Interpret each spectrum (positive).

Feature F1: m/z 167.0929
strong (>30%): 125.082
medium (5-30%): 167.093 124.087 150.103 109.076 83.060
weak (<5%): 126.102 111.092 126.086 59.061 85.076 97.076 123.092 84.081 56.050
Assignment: Likely formula C7H10N4O ([M+H]+, ion C7H11N4O+). Class: Organonitrogen compounds. Estimated probability 0.95. Retention time: 639 s.
Structure candidates for C7H10N4O [M+H]+, most likely first: CC(=O)Nc1nc(C)nc(C)n1 (in silico), p=6% | CC(=O)Nc1nnc(C)c(C)n1 (in silico), p=5% | N-[6-(methylamino)pyrimidin-4-yl]acetamide, CNc1cc(NC(C)=O)ncn1, p=4% | other, p=85%
Peak assignments: 83.060 = C4H7N2+ loss of C3H4N2O | 109.076 = C6H9N2+ loss of CH2N2O | 124.087 = C6H10N3+ loss of HNCO | 125.082 = C5H9N4+ loss of C2H2O | 167.093 = C7H11N4O+ (precursor)

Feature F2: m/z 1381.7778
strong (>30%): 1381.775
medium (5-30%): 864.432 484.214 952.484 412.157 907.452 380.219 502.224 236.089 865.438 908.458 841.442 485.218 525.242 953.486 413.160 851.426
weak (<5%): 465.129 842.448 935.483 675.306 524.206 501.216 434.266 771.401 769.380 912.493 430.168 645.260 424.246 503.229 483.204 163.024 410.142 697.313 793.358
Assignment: Unknown. Retention time: 639 s.

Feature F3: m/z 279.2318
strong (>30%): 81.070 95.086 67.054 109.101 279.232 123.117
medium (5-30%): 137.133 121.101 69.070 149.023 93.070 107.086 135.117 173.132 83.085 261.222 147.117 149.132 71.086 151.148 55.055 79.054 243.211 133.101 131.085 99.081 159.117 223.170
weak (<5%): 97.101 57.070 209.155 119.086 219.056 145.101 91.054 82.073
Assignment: Composition C18H31O2+; not identified further. Class: Fatty Acyls. Estimated probability 1.00. Retention time: 635 s.
Peak assignments: 55.055 = C4H7+ | 57.070 = C4H9+ | 67.054 = C5H7+ | 69.070 = C5H9+ | 71.086 = C5H11+ | 79.054 = C6H7+ | 81.070 = C6H9+ loss of C12H22O2 | 83.085 = C6H11+ loss of C12H20O2 | 91.054 = C7H7+ loss of C11H24O2 | 93.070 = C7H9+ loss of C11H22O2 | 95.086 = C7H11+ loss of C11H20O2 | 97.101 = C7H13+ loss of C11H18O2 | 99.081 = C6H11O+ loss of C12H20O | 107.086 = C8H11+ loss of C10H20O2 | 109.101 = C8H13+ loss of C10H18O2 | 119.086 = C9H11+ loss of C9H20O2 | 123.117 = C9H15+ loss of C9H16O2 | 131.085 = C10H11+ loss of C8H20O2 | 133.101 = C10H13+ loss of C8H18O2 | 135.117 = C10H15+ loss of C8H16O2 | 137.133 = C10H17+ loss of C8H14O2 | 145.101 = C11H13+ loss of C7H18O2 | 147.117 = C11H15+ loss of C7H16O2 | 149.132 = C11H17+ loss of C7H14O2 | 151.148 = C11H19+ loss of C7H12O2 | 209.155 = C13H21O2+ loss of C5H10 | 223.170 = C14H23O2+ loss of C4H8 | 243.211 = C18H27+ loss of 2 H2O | 261.222 = C18H29O+ loss of H2O | 279.232 = C18H31O2+ (precursor)

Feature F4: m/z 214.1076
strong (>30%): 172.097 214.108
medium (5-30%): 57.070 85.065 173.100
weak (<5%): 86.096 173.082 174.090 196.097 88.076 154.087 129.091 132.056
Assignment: Composition C10H16NO4+; not identified further. Estimated probability 1.00. Retention time: 637 s.
Peak assignments: 57.070 = C4H9+ loss of C6H7NO4 | 85.065 = C5H9O+ loss of C5H7NO3 | 86.096 = C5H12N+ loss of C5H4O4 | 172.097 = C8H14NO3+ loss of C2H2O | 214.108 = C10H16NO4+ (precursor)

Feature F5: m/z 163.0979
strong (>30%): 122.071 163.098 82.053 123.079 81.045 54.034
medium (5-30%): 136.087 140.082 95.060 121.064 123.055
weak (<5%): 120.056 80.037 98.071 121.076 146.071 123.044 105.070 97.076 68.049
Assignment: Composition C8H11N4+; not identified further. Estimated probability 1.00. Retention time: 635 s.
Peak assignments: 54.034 = C3H4N+ loss of C5H7N3 | 81.045 = C4H5N2+ loss of C4H6N2 | 95.060 = C5H7N2+ loss of C3H4N2 | 122.071 = C6H8N3+ loss of C2H3N | 123.079 = C6H9N3+• | 136.087 = C7H10N3+ loss of HCN | 163.098 = C8H11N4+ (precursor)

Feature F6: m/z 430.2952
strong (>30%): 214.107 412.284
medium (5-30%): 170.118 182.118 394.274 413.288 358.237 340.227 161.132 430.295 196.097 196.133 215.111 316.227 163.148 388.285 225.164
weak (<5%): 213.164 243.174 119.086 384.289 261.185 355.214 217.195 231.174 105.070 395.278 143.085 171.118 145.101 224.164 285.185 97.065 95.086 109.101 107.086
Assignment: Level 2: C26H39NO4 | [M+H]+ | CCC(C)c1c(O)c(C(=O)C2C3C(C)CC(C)CC3C=CC2C2(C)OC2C)c(O)n1C Regioisomers cannot be ruled out by MS2. Retention time: 635 s.
Peak assignments: 95.086 = C7H11+ | 97.065 = C6H9O+ | 105.070 = C8H9+ | 107.086 = C8H11+ | 109.101 = C8H13+ | 119.086 = C9H11+ | 143.085 = C11H11+ | 145.101 = C11H13+ | 161.132 = C12H17+ | 163.148 = C12H19+ | 170.118 = C9H16NO2+ (*c1c(O)c(C(C)CC)n(C)c1O) | 182.118 = C10H16NO2+ | 196.097 = C10H14NO3+ (*C(=O)c1c(O)c(C(C)CC)n(C)c1O) | 196.133 = C11H18NO2+ | 213.164 = C16H21+ | 214.107 = C10H16NO4+ | 217.195 = C16H25+ | 224.164 = C13H22NO2+ | 225.164 = C17H21+ | 231.174 = C16H23O+ loss of C10H17NO3 | 243.174 = C17H23O+ loss of C9H17NO3 | 261.185 = C17H25O2+ (*C(=O)C1C2C(C)CC(C)CC2C=CC1C1(C)OC1C) | 285.185 = C19H25O2+ loss of C7H15NO2 | 316.227 = C20H30NO2+ loss of C6H10O2 | 340.227 = C22H30NO2+ loss of C4H10O2 | 358.237 = C22H32NO3+ (*C1C=CC2CC(C)CC(C)C2C1C(=O)c1c(O)c(C(C)CC)n(C)c1O) | 384.289 = C25H38NO2+ loss of CH2O2 | 388.285 = C24H38NO3+ loss of C2H2O | 394.274 = C26H36NO2+ loss of 2 H2O | 412.284 = C26H38NO3+ loss of H2O | 430.295 = C26H40NO4+ (precursor)

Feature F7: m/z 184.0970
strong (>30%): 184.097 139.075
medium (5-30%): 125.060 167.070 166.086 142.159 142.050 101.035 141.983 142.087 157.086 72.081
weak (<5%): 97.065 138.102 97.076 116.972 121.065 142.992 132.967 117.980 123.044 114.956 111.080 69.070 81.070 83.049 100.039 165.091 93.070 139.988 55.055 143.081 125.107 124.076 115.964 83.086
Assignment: Composition C9H14NO3+; not identified further. Estimated probability 0.99. Retention time: 638 s.
Peak assignments: 55.055 = C4H7+ loss of C5H7NO3 | 69.070 = C5H9+ loss of C4H5NO3 | 72.081 = C4H10N+ loss of C5H4O3 | 81.070 = C6H9+ loss of C3H5NO3 | 83.049 = C5H7O+ loss of C4H7NO2 | 83.086 = C6H11+ loss of C3H3NO3 | 93.070 = C7H9+ loss of C2H5NO3 | 97.065 = C6H9O+ loss of C3H5NO2 | 100.039 = C4H6NO2+ loss of C5H8O | 111.080 = C7H11O+ loss of C2H3NO2 | 121.065 = C8H9O+ loss of CH5NO2 | 123.044 = C7H7O2+ loss of C2H7NO | 124.076 = C7H10NO+ loss of C2H4O2 | 125.060 = C7H9O2+ loss of C2H5NO | 139.075 = C8H11O2+ loss of CH3NO | 142.050 = C6H8NO3+ loss of C3H6 | 142.087 = C7H12NO2+ loss of C2H2O | 157.086 = C8H13O3+ loss of HCN | 166.086 = C9H12NO2+ loss of H2O | 167.070 = C9H11O3+ loss of NH3 | 184.097 = C9H14NO3+ (precursor)

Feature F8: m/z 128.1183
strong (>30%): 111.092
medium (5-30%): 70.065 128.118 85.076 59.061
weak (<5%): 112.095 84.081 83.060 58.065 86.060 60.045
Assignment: Composition C6H14N3+; not identified further. Estimated probability 1.00. Retention time: 634 s.
Structure candidates for C6H13N3 [M+H]+, most likely first: 2-(2-methyl-4,5-dihydroimidazol-1-yl)ethanamine, CC1=NCCN1CCN, p=10% | other, p=90%
Peak assignments: 59.061 = C2H7N2+ loss of C4H7N | 70.065 = C4H8N+ loss of C2H6N2 | 85.076 = C4H9N2+ loss of C2H5N | 111.092 = C6H11N2+ loss of NH3 | 128.118 = C6H14N3+ (precursor)

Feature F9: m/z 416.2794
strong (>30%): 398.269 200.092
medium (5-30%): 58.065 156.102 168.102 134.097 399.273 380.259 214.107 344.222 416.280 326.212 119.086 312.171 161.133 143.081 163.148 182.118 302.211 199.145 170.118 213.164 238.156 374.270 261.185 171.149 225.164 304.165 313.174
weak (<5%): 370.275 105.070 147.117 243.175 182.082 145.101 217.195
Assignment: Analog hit: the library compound | CCC(C)c1c(O)c(C(=O)C2C3C(C)CC(C)CC3C=CC2C2(C)OC2C)c(O)n1C | [M+H]+ | delta -14.0157 | -CH2. Ion C25H38NO4+, neutral C25H37NO4. The formula is firmer than the structure. Retention time: 636 s.
Peak assignments: 105.070 = C8H9+ | 119.086 = C9H11+ | 145.101 = C11H13+ | 147.117 = C11H15+ | 156.102 = C8H14NO2+ | 161.133 = C12H17+ | 163.148 = C12H19+ | 168.102 = C9H14NO2+ | 170.118 = C9H16NO2+ | 182.082 = C9H12NO3+ | 182.118 = C10H16NO2+ | 200.092 = C9H14NO4+ | 213.164 = C16H21+ | 214.107 = C10H16NO4+ | 217.195 = C16H25+ loss of C9H13NO4 | 225.164 = C17H21+ loss of C8H17NO4 | 243.175 = C17H23O+ loss of C8H15NO3 | 261.185 = C17H25O2+ loss of C8H13NO2 | 302.211 = C19H28NO2+ loss of C6H10O2 | 326.212 = C21H28NO2+ loss of C4H10O2 | 344.222 = C21H30NO3+ loss of C4H8O | 370.275 = C24H36NO2+ loss of CH2O2 | 374.270 = C23H36NO3+ loss of C2H2O | 380.259 = C25H34NO2+ loss of 2 H2O | 398.269 = C25H36NO3+ loss of H2O | 416.280 = C25H38NO4+ (precursor)

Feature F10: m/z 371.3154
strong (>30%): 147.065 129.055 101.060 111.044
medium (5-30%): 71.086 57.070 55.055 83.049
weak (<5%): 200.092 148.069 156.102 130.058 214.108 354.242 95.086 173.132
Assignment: Level 2: Di(2-ethylhexyl) adipate | C22H42O4 | [M+H]+ | CCCCC(CC)COC(=O)CCCCC(=O)OCC(CC)CCCC. (Lipids and lipid-like molecules / Fatty Acyls). Retention time: 637 s.
Peak assignments: 55.055 = C4H7+ | 57.070 = C4H9+ (*CCCC) | 71.086 = C5H11+ | 101.060 = C5H9O2+ | 111.044 = C6H7O2+ | 129.055 = C6H9O3+ | 147.065 = C6H11O4+

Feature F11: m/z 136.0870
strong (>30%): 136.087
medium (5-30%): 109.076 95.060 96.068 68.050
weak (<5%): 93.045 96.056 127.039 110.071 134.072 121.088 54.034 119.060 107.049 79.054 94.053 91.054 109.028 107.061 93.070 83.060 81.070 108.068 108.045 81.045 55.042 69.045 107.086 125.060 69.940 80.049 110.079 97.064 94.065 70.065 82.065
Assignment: Composition C7H10N3+; not identified further. Estimated probability 1.00. Retention time: 641 s.
Peak assignments: 54.034 = C3H4N+ loss of C4H6N2 | 68.050 = C4H6N+ loss of C3H4N2 | 69.045 = C3H5N2+ loss of C4H5N | 70.065 = C4H8N+ loss of C3H2N2 | 79.054 = C6H7+ loss of CH3N3 | 80.049 = C5H6N+ loss of C2H4N2 | 81.045 = C4H5N2+ loss of C3H5N | 81.070 = C6H9+ loss of CHN3 | 82.065 = C5H8N+ loss of C2H2N2 | 83.060 = C4H7N2+ loss of C3H3N | 93.045 = C5H5N2+ loss of C2H5N | 94.053 = C5H6N2+• | 94.065 = C6H8N+ loss of CH2N2 | 95.060 = C5H7N2+ loss of C2H3N | 96.056 = C4H6N3+ loss of C3H4 | 107.061 = C6H7N2+ loss of CH3N | 109.076 = C6H9N2+ loss of HCN | 110.071 = C5H8N3+ loss of C2H2 | 119.060 = C7H7N2+ loss of NH3 | 136.087 = C7H10N3+ (precursor)

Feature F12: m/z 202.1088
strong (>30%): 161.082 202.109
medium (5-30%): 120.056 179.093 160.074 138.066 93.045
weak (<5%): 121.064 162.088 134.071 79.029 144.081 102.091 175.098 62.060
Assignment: Composition C10H12N5+; not identified further. Estimated probability 0.99. Retention time: 638 s.
Peak assignments: 79.029 = C4H3N2+ loss of C6H9N3 | 93.045 = C5H5N2+ loss of C5H7N3 | 120.056 = C6H6N3+ loss of C4H6N2 | 134.071 = C7H8N3+ loss of C3H4N2 | 160.074 = C8H8N4+• | 161.082 = C8H9N4+ loss of C2H3N | 202.109 = C10H12N5+ (precursor)

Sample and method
Species: Alternaria
Acquired on: Q Exactive
Method: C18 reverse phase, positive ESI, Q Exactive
Material: fungal culture extract
Extract: ethyl acetate
Time: 3 weeks
Project: Chemical and Genetic Fungal Diversity
Tags: LCMS, ALTERNARIA
